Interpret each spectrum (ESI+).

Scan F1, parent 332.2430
> 83.0856, 14 [C6H11+]
> 93.0699, 9 [C7H9+]
> 95.0855, 35 [C7H11+]
> 97.0648, 9 [C6H9O+]
> 107.0855, 21 [C8H11+]
> 109.1013, 25 [C8H13+]
> 121.1012, 22 [C9H13+]
> 125.0963, 7 [C8H13O+]
> 135.1169, 100 [C10H15+]
> 149.1325, 13 [C11H17+]
> 151.1483, 6 [C11H19+]
> 153.1275, 39 [C10H17O+]
> 191.1794, 85 [C14H23+]
> 209.1901, 22 [C14H25O+]
Call: Ion formula C17H34NO5+; adduct and structure open. Confidence 1.00. Retention 1145 s.

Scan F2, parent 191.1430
> 59.0494, 5 [C3H7O+]
> 69.0700, 14 [C5H9+]
> 93.0700, 6 [C7H9+ loss of C6H10O]
> 95.0492, 8 [C6H7O+ loss of C7H12]
> 107.0856, 8 [C8H11+ loss of C5H8O]
> 109.0649, 17 [C7H9O+ loss of C6H10]
> 121.1012, 5 [C9H13+ loss of C4H6O]
> 131.0856, 11 [C10H11+ loss of C3H8O]
> 133.1012, 6 [C10H13+ loss of C3H6O]
> 135.0805, 8 [C9H11O+ loss of C4H8]
> 135.1168, 7 [C10H15+ loss of C3H4O]
> 147.1169, 10 [C11H15+ loss of C2H4O]
> 173.1326, 34 [C13H17+ loss of H2O]
> 191.1431, 100 [C13H19O+ precursor]
Call: Ion formula C13H19O+; adduct and structure open. Confidence 1.00. Retention 1160 s.

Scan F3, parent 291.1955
> 121.1013, 19 [C9H13+]
> 133.1013, 19 [C10H13+]
> 145.1013, 18 [C11H13+]
> 157.1013, 18 [C12H13+]
> 161.0963, 26 [C11H13O+]
> 171.1168, 22 [C13H15+]
> 185.1327, 20 [C14H17+]
> 213.1276, 29 [C15H17O+ loss of C3H10O2]
> 217.1225, 40 [C14H17O2+ loss of C4H10O]
> 231.1386, 38 [C15H19O2+ loss of C3H8O]
> 245.1904, 29 [C17H25O+ loss of CH2O2]
> 259.1335, 36
> 273.1851, 100 [C18H25O2+ loss of H2O]
> 291.1950, 72 [C18H27O3+ precursor]
Call: Ion formula C18H27O3+; adduct and structure open. Confidence 1.00. Retention 1166 s.

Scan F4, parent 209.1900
> 57.0702, 24 [C4H9+]
> 85.0648, 55 [C5H9O+]
> 95.0856, 16 [C7H11+]
> 107.0855, 15 [C8H11+]
> 109.1013, 23 [C8H13+]
> 121.1013, 19 [C9H13+ loss of C5H12O]
> 135.1169, 31 [C10H15+ loss of C4H10O]
> 149.0962, 16
> 149.1326, 15 [C11H17+ loss of C3H8O]
> 153.1275, 15 [C10H17O+ loss of C4H8]
> 163.1482, 20 [C12H19+ loss of C2H6O]
> 191.1431, 15
> 191.1795, 18 [C14H23+ loss of H2O]
> 209.1901, 100 [C14H25O+ precursor]
Call: Ion formula C14H25O+; adduct and structure open. Confidence 1.00. Co-elutes with F1, which gives this ion as a fragment: possibly formed in the source. Retention 1144 s.

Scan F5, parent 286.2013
> 57.0701, 9 [C4H9+]
> 139.0753, 17 [C8H11O2+]
> 156.1385, 5 [C9H18NO+]
> 157.0498, 6 [C7H9O4+]
> 181.0858, 7
> 195.1382, 16 [C12H19O2+ loss of C3H9NO2]
> 209.1537, 7 [C13H21O2+ loss of C2H7NO2]
> 213.1127, 9 [C11H17O4+ loss of C4H11N]
> 219.1380, 8 [C14H19O2+ loss of CH9NO2]
> 237.1485, 9 [C14H21O3+ loss of CH7NO]
> 251.1638, 6 [C15H23O3+ loss of H2O + NH3]
> 254.1833, 11
> 255.1591, 8 [C14H23O4+ loss of CH5N]
> 269.1748, 100 [C15H25O4+ loss of NH3]
Call: Ion formula C15H28NO4+; adduct and structure open. Confidence 1.00. Retention 1152 s.

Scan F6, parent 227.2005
> 69.0700, 29 [C5H9+]
> 83.0856, 27 [C6H11+]
> 95.0856, 84 [C7H11+]
> 107.0856, 44 [C8H11+]
> 109.1013, 100 [C8H13+]
> 121.1012, 48 [C9H13+]
> 123.1169, 56 [C9H15+]
> 135.1169, 45
> 139.0754, 61
> 149.1326, 54 [C11H17+ loss of C3H10O2]
> 151.1482, 63 [C11H19+ loss of C3H8O2]
> 153.0911, 87
> 191.1795, 58 [C14H23+ loss of 2 H2O]
> 195.1381, 37
Call: Likely formula C14H26O2 ([M+H]+, ion C14H27O2+). Confidence 0.93. Retention 1146 s.

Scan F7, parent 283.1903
> 95.0856, 88 [C7H11+]
> 109.1012, 86 [C8H13+]
> 121.1012, 67 [C9H13+]
> 123.1168, 60 [C9H15+]
> 135.1170, 70 [C10H15+]
> 145.1014, 59 [C11H13+]
> 149.0963, 81 [C10H13O+]
> 223.1328, 55 [C13H19O3+ loss of C3H8O]
> 223.1686, 65 [C14H23O2+ loss of C2H4O2]
> 233.1540, 100 [C15H21O2+ loss of CH6O2]
> 251.1641, 82 [C15H23O3+ loss of CH4O]
> 251.2004, 60
> 265.1800, 74 [C16H25O3+ loss of H2O]
> 283.1894, 92 [C16H27O4+ precursor]
Call: Likely formula C16H26O4 ([M+H]+, ion C16H27O4+). Confidence 0.83. Retention 1157 s.

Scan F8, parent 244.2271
> 69.0700, 11 [C5H9+]
> 83.0857, 8 [C6H11+]
> 85.0648, 8 [C5H9O+]
> 95.0856, 27 [C7H11+]
> 107.0857, 11 [C8H11+]
> 109.1012, 30 [C8H13+]
> 121.1013, 18 [C9H13+]
> 123.1168, 21 [C9H15+]
> 135.1169, 25
> 149.1326, 31 [C11H17+ loss of C3H13NO2]
> 151.1482, 55 [C11H19+ loss of C3H11NO2]
> 191.1795, 98 [C14H23+ loss of 2 H2O + NH3]
> 209.1896, 9 [C14H25O+ loss of H2O + NH3]
> 227.2006, 100 [C14H27O2+ loss of NH3]
Call: Ion formula C14H30NO2+; adduct and structure open. Confidence 1.00. Retention 1153 s.

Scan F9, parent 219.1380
> 95.0856, 7 [C7H11+]
> 119.0856, 4
> 123.0805, 12 [C8H11O+ loss of C6H8O]
> 137.0962, 5 [C9H13O+ loss of C5H6O]
> 141.0005, 4
> 145.1014, 3
> 149.0962, 23 [C10H13O+ loss of C4H6O]
> 159.1169, 5 [C12H15+ loss of C2H4O2]
> 170.1257, 4
> 173.1326, 10 [C13H17+ loss of CH2O2]
> 177.1275, 100 [C12H17O+ loss of C2H2O]
> 191.1431, 5 [C13H19O+ loss of CO]
> 201.1275, 7 [C14H17O+ loss of H2O]
> 219.1381, 48 [C14H19O2+ precursor]
Call: Ion formula C14H19O2+; adduct and structure open. Confidence 1.00. Retention 1153 s.

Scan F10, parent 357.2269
> 93.0699, 20 [C7H9+]
> 95.0855, 20 [C7H11+]
> 107.0855, 28 [C8H11+]
> 115.0389, 18 [C5H7O3+]
> 151.0753, 25 [C9H11O2+]
> 161.0959, 20 [C11H13O+]
> 187.1482, 37 [C14H19+]
> 229.1590, 53 [C16H21O+]
> 247.1693, 100 [C16H23O2+]
> 257.1538, 36 [C17H21O2+]
> 275.1641, 52 [C17H23O3+ loss of C2H10O3]
> 293.1742, 40 [C17H25O4+ loss of C2H8O2]
> 297.1851, 20
> 339.1955, 19
Call: Likely formula C19H32O6 ([M+H]+, ion C19H33O6+). Confidence 0.94. Retention 1142 s.

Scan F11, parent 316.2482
> 81.0701, 11 [C6H9+]
> 95.0856, 11 [C7H11+]
> 109.1013, 17 [C8H13+]
> 121.1013, 24 [C9H13+]
> 123.1169, 16 [C9H15+]
> 125.0962, 26 [C8H13O+]
> 135.1170, 9 [C10H15+]
> 147.1168, 9 [C11H15+]
> 203.1796, 100 [C15H23+]
> 221.1901, 27 [C15H25O+ loss of C2H9NO3]
> 249.1854, 12 [C16H25O2+ loss of CH9NO2]
> 267.1953, 15 [C16H27O3+ loss of CH7NO]
> 284.1939, 18
> 299.2218, 12 [C17H31O4+ loss of NH3]
Call: Ion formula C17H34NO4+; adduct and structure open. Confidence 1.00. Retention 1161 s.

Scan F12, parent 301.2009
> 81.0699, 13 [C6H9+]
> 95.0856, 24 [C7H11+]
> 107.0855, 14 [C8H11+]
> 111.0440, 16 [C6H7O2+]
> 149.1329, 13 [C11H17+]
> 153.0915, 14 [C9H13O2+]
> 173.1326, 100 [C13H17+]
> 175.1483, 23 [C13H19+]
> 191.1431, 78 [C13H19O+]
> 193.1588, 18 [C13H21O+]
> 219.1378, 17 [C14H19O2+ loss of C2H10O3]
> 223.1694, 98 [C14H23O2+ loss of C2H6O3]
> 237.1486, 32 [C14H21O3+ loss of C2H8O2]
> 269.1746, 17 [C15H25O4+ loss of CH4O]
Call: Likely formula C16H28O5 ([M+H]+, ion C16H29O5+). Confidence 0.94. Retention 1162 s.

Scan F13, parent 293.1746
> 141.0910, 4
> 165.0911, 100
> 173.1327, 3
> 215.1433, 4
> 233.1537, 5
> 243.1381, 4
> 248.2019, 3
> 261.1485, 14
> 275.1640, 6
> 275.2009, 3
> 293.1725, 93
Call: Not annotated. Retention 1157 s.

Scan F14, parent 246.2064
> 73.0649, 8 [C4H9O+]
> 95.0856, 20 [C7H11+]
> 109.1012, 13 [C8H13+]
> 111.1172, 5 [C8H15+]
> 137.0963, 12
> 151.1482, 100 [C11H19+ loss of C2H9NO3]
> 169.1225, 10 [C10H17O2+ loss of C3H11NO]
> 169.1588, 23 [C11H21O+ loss of C2H7NO2]
> 179.1433, 6 [C12H19O+ loss of CH9NO2]
> 197.1172, 11
> 197.1534, 11 [C12H21O2+ loss of CH7NO]
> 215.1280, 9
> 215.1642, 49 [C12H23O3+ loss of CH5N]
> 229.1802, 11 [C13H25O3+ loss of NH3]
Call: Ion formula C13H28NO3+; adduct and structure open. Confidence 1.00. Retention 1142 s.

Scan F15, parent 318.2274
> 81.0699, 6 [C6H9+]
> 95.0855, 9 [C7H11+]
> 139.0754, 7 [C8H11O2+]
> 149.1327, 7 [C11H17+]
> 173.1326, 52 [C13H17+]
> 175.1481, 7 [C13H19+]
> 191.1431, 70 [C13H19O+]
> 193.1589, 7 [C13H21O+]
> 219.1380, 10 [C14H19O2+ loss of C2H13NO3]
> 223.1693, 100 [C14H23O2+ loss of C2H9NO3]
> 237.1485, 15 [C14H21O3+ loss of C2H11NO2]
> 251.1644, 9 [C15H23O3+ loss of CH9NO2]
> 269.1749, 22 [C15H25O4+ loss of CH7NO]
> 301.2009, 11 [C16H29O5+ loss of NH3]
Call: Ion formula C16H32NO5+; adduct and structure open. Confidence 1.00. Retention 1150 s.

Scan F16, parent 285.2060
> 95.0854, 19 [C7H11+]
> 119.0858, 16 [C9H11+]
> 123.1168, 22 [C9H15+]
> 133.1013, 17 [C10H13+]
> 135.1167, 18 [C10H15+]
> 147.1168, 18 [C11H15+]
> 151.1120, 22 [C10H15O+]
> 225.1281, 20
> 225.1848, 23 [C14H25O2+ loss of C2H4O2]
> 235.1697, 22 [C15H23O2+ loss of CH6O2]
> 249.1852, 18 [C16H25O2+ loss of 2 H2O]
> 253.1799, 100 [C15H25O3+ loss of CH4O]
> 268.9778, 18
> 285.2047, 30 [C16H29O4+ precursor]
Call: Likely formula C16H28O4 ([M+H]+, ion C16H29O4+). Confidence 0.84. Retention 1148 s.

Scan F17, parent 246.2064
> 81.0699, 6 [C6H9+]
> 95.0856, 19 [C7H11+]
> 105.0700, 8 [C8H9+]
> 109.1012, 12 [C8H13+]
> 121.1013, 12 [C9H13+]
> 133.1014, 6 [C10H13+]
> 151.1482, 47 [C11H19+ loss of C2H9NO3]
> 161.1326, 48 [C12H17+ loss of CH11NO3]
> 169.1588, 12 [C11H21O+ loss of C2H7NO2]
> 179.1432, 19 [C12H19O+ loss of CH9NO2]
> 183.1745, 14 [C12H23O+ loss of CH5NO2]
> 197.1536, 14 [C12H21O2+ loss of CH7NO]
> 215.1643, 100 [C12H23O3+ loss of CH5N]
> 229.1800, 18 [C13H25O3+ loss of NH3]
Call: Ion formula C13H28NO3+; adduct and structure open. Confidence 1.00. Retention 1164 s.

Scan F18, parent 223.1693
> 67.0544, 43 [C5H7+]
> 81.0699, 40 [C6H9+]
> 93.0699, 15 [C7H9+]
> 95.0856, 49 [C7H11+]
> 107.0856, 27 [C8H11+]
> 131.0856, 33
> 147.1169, 18 [C11H15+ loss of C3H8O2]
> 149.0234, 86
> 149.1326, 37 [C11H17+ loss of C3H6O2]
> 163.1481, 16 [C12H19+ loss of C2H4O2]
> 173.1326, 100 [C13H17+ loss of CH6O2]
> 177.0547, 30
> 191.1431, 36 [C13H19O+ loss of CH4O]
> 223.1692, 22 [C14H23O2+ precursor]
Call: Ion formula C14H23O2+; adduct and structure open. Confidence 1.00. May be an in-source fragment of F12. Retention 1162 s.

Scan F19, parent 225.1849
> 81.0699, 45 [C6H9+]
> 83.0855, 42 [C6H11+]
> 95.0856, 80 [C7H11+]
> 109.1013, 68 [C8H13+]
> 119.0856, 40 [C9H11+]
> 133.1012, 52
> 147.1169, 69 [C11H15+ loss of C3H10O2]
> 149.1326, 65 [C11H17+ loss of C3H8O2]
> 175.1482, 100 [C13H19+ loss of CH6O2]
> 193.1226, 56
> 193.1588, 63 [C13H21O+ loss of CH4O]
> 197.1537, 60 [C12H21O2+ loss of C2H4]
> 207.1380, 36
> 225.1850, 68 [C14H25O2+ precursor]
Call: Ion formula C14H25O2+; adduct and structure open. Confidence 0.99. Retention 1160 s.

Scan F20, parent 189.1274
> 111.0805, 4 [C7H11O+ loss of C6H6]
> 119.0856, 2
> 133.1013, 2 [C10H13+ loss of C3H4O]
> 143.0705, 3
> 143.0856, 2 [C11H11+ loss of C2H6O]
> 145.1013, 7 [C11H13+ loss of C2H4O]
> 147.0805, 2
> 147.1169, 2 [C11H15+ loss of C2H2O]
> 156.0935, 13 [C12H12+•]
> 159.1169, 11 [C12H15+ loss of CH2O]
> 171.1169, 50 [C13H15+ loss of H2O]
> 174.1040, 3
> 189.1275, 100 [C13H17O+ precursor]
Call: Ion formula C13H17O+; adduct and structure open. Confidence 1.00. Retention 1170 s.

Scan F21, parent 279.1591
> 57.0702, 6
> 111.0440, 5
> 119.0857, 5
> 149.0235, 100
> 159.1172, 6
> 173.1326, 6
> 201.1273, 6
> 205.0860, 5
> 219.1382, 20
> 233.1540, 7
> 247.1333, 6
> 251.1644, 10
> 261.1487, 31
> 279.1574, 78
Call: Unassigned. Retention 1150 s.

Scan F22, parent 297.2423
> 83.0856, 21 [C6H11+]
> 93.0699, 17 [C7H9+]
> 95.0854, 22 [C7H11+]
> 107.0855, 42 [C8H11+]
> 109.1012, 24 [C8H13+]
> 121.1013, 29 [C9H13+]
> 135.1169, 100 [C10H15+]
> 191.1794, 53 [C14H23+]
> 205.1228, 20
> 209.1900, 33 [C14H25O+ loss of C4H8O2]
> 219.1380, 17
> 237.1275, 19
> 247.1694, 22
> 297.2401, 18 [C18H33O3+ precursor]
Call: Ion formula C18H33O3+; adduct and structure open. Confidence 0.99. Retention 1145 s.

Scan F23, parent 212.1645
> 93.0700, 6 [C7H9+]
> 96.0807, 4
> 107.0856, 7 [C8H11+]
> 135.1169, 11 [C10H15+ loss of C2H7NO2]
> 152.1435, 100 [C10H18N+ loss of C2H4O2]
> 180.1384, 5 [C11H18NO+ loss of CH4O]
> 198.1490, 80 [C11H20NO2+ loss of CH2]
Call: Ion formula C12H22NO2+; adduct and structure open. Confidence 1.00. Retention 1154 s.

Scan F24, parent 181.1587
> 55.0545, 10 [C4H7+]
> 81.0699, 18 [C6H9+]
> 83.0856, 22 [C6H11+ loss of C6H10O]
> 93.0700, 16 [C7H9+ loss of C5H12O]
> 95.0856, 17 [C7H11+ loss of C5H10O]
> 97.0649, 10 [C6H9O+ loss of C6H12]
> 97.1013, 17 [C7H13+ loss of C5H8O]
> 107.0856, 33 [C8H11+ loss of C4H10O]
> 121.1013, 42 [C9H13+ loss of C3H8O]
> 123.0805, 12 [C8H11O+ loss of C4H10]
> 135.1169, 17 [C10H15+ loss of C2H6O]
> 163.1118, 12
> 163.1482, 83 [C12H19+ loss of H2O]
> 181.1588, 100 [C12H21O+ precursor]
Call: Ion formula C12H21O+; adduct and structure open. Confidence 1.00. Retention 1157 s.

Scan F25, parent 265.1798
> 95.0856, 22 [C7H11+]
> 109.1012, 31 [C8H13+]
> 121.1014, 17 [C9H13+]
> 137.0963, 25 [C9H13O+]
> 149.0236, 31
> 165.0913, 40 [C10H13O2+]
> 191.1069, 20 [C12H15O2+ loss of C4H10O]
> 205.1224, 36 [C13H17O2+ loss of C3H8O]
> 205.1589, 20 [C14H21O+ loss of C2H4O2]
> 215.1069, 24
> 233.1175, 30
> 233.1540, 41 [C15H21O2+ loss of CH4O]
> 247.1700, 25 [C16H23O2+ loss of H2O]
> 265.1800, 100 [C16H25O3+ precursor]
Call: Ion formula C16H25O3+; adduct and structure open. Confidence 1.00. Retention 1170 s.

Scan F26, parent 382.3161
> 57.0701, 9 [C4H9+]
> 59.0494, 100 [C3H7O+]
> 115.1118, 37 [C7H15O+]
> 117.0910, 20 [C6H13O2+]
> 127.1115, 7 [C8H15O+]
> 173.1538, 53 [C10H21O2+]
> 175.1329, 5 [C9H19O3+]
> 188.7808, 3
> 231.1954, 8
> 286.1807, 6
> 287.1641, 4
> 333.1696, 7
> 347.1856, 4
> 365.2903, 25 [C19H41O6+ loss of NH3]
Call: Likely formula C19H40O6 ([M+NH4]+, ion C19H44NO6+). Class: Organooxygen compounds. Confidence 0.95. Retention 1161 s.
Possible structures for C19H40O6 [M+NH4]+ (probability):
- 5,8,11,14-tetramethyl-4,7,10,13,16-pentaoxaicosan-2-ol, CCCCOCC(C)OCC(C)OCC(C)OCC(C)OCC(C)O 0.21
- CCCCOC(C)COC(C)COC(C)COC(C)COC(C)CO 0.10
- CC(C)COC(C)COC(C)COC(C)COC(C)COC(C)CO 0.06
- none of these 0.63

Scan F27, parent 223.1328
> 81.0699, 18 [C6H9+]
> 83.0492, 28 [C5H7O+]
> 95.0856, 19 [C7H11+]
> 107.0856, 20 [C8H11+]
> 111.0441, 100 [C6H7O2+]
> 145.1013, 19 [C11H13+ loss of C2H6O3]
> 149.0235, 35
> 149.1326, 22 [C11H17+ loss of C2H2O3]
> 159.1169, 20 [C12H15+ loss of CH2O2 + H2O]
> 167.1431, 49 [C11H19O+ loss of C2O2]
> 177.1274, 16 [C12H17O+ loss of CH2O2]
> 195.1381, 27 [C12H19O2+ loss of CO]
> 205.1223, 18 [C13H17O2+ loss of H2O]
> 223.1324, 55 [C13H19O3+ precursor]
Call: Ion formula C13H19O3+; adduct and structure open. Confidence 1.00. Retention 1149 s.

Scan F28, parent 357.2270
> 91.0576, 4
> 95.0857, 4 [C7H11+]
> 121.1013, 4 [C9H13+]
> 145.1013, 4 [C11H13+]
> 229.1589, 5 [C16H21O+]
> 247.1697, 8 [C16H23O2+]
> 251.1435, 4
> 251.1641, 5 [C15H23O3+]
> 257.1541, 5 [C17H21O2+]
> 261.1855, 4 [C17H25O2+ loss of C2H8O4]
> 265.1799, 33 [C16H25O3+ loss of C3H8O3]
> 275.1641, 14 [C17H23O3+ loss of C2H10O3]
> 293.1747, 100 [C17H25O4+ loss of C2H8O2]
> 307.1901, 7 [C18H27O4+ loss of CH6O2]
Call: Likely formula C19H32O6 ([M+H]+, ion C19H33O6+). Confidence 0.95. Retention 1163 s.

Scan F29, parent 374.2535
> 115.0389, 9 [C5H7O3+]
> 153.0910, 8 [C9H13O2+]
> 187.1481, 16 [C14H19+]
> 193.1588, 7 [C13H21O+]
> 211.1483, 12 [C16H19+]
> 225.1846, 10 [C14H25O2+]
> 229.1585, 40 [C16H21O+]
> 247.1693, 100 [C16H23O2+]
> 257.1536, 23 [C17H21O2+]
> 261.1852, 20 [C17H25O2+]
> 275.1641, 39 [C17H23O3+ loss of C2H13NO3]
> 293.1747, 48 [C17H25O4+ loss of C2H11NO2]
> 307.1904, 34 [C18H27O4+ loss of CH9NO2]
> 325.2004, 28 [C18H29O5+ loss of CH7NO]
Call: Ion formula C19H36NO6+; adduct and structure open. Confidence 1.00. Retention 1140 s.

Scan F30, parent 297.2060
> 81.0700, 20 [C6H9+]
> 95.0856, 24 [C7H11+]
> 109.1013, 20 [C8H13+]
> 135.1169, 22 [C10H15+]
> 145.1013, 23 [C11H13+]
> 187.1118, 21
> 217.2047, 21
> 219.1380, 26 [C14H19O2+ loss of C3H10O2]
> 237.1272, 22
> 237.1852, 100 [C15H25O2+ loss of C2H4O2]
> 265.1434, 22
> 265.1801, 22 [C16H25O3+ loss of CH4O]
> 279.1956, 54 [C17H27O3+ loss of H2O]
> 297.2054, 21 [C17H29O4+ precursor]
Call: Ion formula C17H29O4+; adduct and structure open. Confidence 0.95. Retention 1158 s.

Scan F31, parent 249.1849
> 95.0855, 10 [C7H11+]
> 119.0855, 14 [C9H11+]
> 133.1012, 13 [C10H13+]
> 147.0804, 9 [C10H11O+]
> 173.1325, 28 [C13H17+ loss of C3H8O2]
> 175.1119, 15 [C12H15O+ loss of C4H10O]
> 189.1274, 14 [C13H17O+ loss of C3H8O]
> 189.1638, 31 [C14H21+ loss of C2H4O2]
> 191.1430, 65 [C13H19O+ loss of C3H6O]
> 205.1588, 22 [C14H21O+ loss of C2H4O]
> 207.1744, 31 [C14H23O+ loss of C2H2O]
> 213.1637, 12 [C16H21+ loss of 2 H2O]
> 231.1744, 36 [C16H23O+ loss of H2O]
> 249.1849, 100 [C16H25O2+ precursor]
Call: Ion formula C16H25O2+; adduct and structure open. Confidence 1.00. Retention 1140 s.

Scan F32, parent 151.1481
> 67.0544, 12 [C5H7+ loss of C6H12]
> 69.0700, 5 [C5H9+ loss of C6H10]
> 81.0699, 25 [C6H9+ loss of C5H10]
> 89.0597, 9
> 93.0699, 5 [C7H9+ loss of C4H10]
> 95.0856, 100 [C7H11+ loss of C4H8]
> 105.0699, 5
> 107.0855, 15 [C8H11+ loss of C3H8]
> 109.0648, 13
> 109.1012, 88 [C8H13+ loss of C3H6]
> 123.0805, 5
> 123.1168, 8 [C9H15+ loss of C2H4]
> 133.1012, 8
> 151.1482, 66 [C11H19+ precursor]
Call: Ion formula C11H19+; adduct and structure open. Confidence 1.00. Retention 1152 s.

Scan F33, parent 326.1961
> 57.0702, 36 [C4H9+]
> 95.0856, 9 [C7H11+]
> 111.0805, 100 [C7H11O+]
> 121.1013, 8 [C9H13+]
> 165.0914, 9 [C10H13O2+]
> 179.1067, 19 [C11H15O2+]
> 207.1017, 56 [C12H15O3+]
> 223.1329, 8 [C13H19O3+]
> 225.1120, 16 [C12H17O4+]
> 266.1839, 8
> 280.1989, 19
> 294.1785, 16
> 309.1693, 19 [C17H25O5+ loss of NH3]
> 326.1965, 31 [C17H28NO5+ precursor]
Call: Tentative composition C17H28NO5+. Confidence 0.88. Retention 1162 s.

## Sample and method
Source given for the study: environmental samples
Preparation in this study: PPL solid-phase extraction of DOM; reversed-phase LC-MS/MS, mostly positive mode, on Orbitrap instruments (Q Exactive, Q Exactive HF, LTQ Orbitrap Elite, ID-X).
Material: algae extract 15% in marine DOM
Extract: PPL solid-phase extraction
Method: laboratory 24
Study: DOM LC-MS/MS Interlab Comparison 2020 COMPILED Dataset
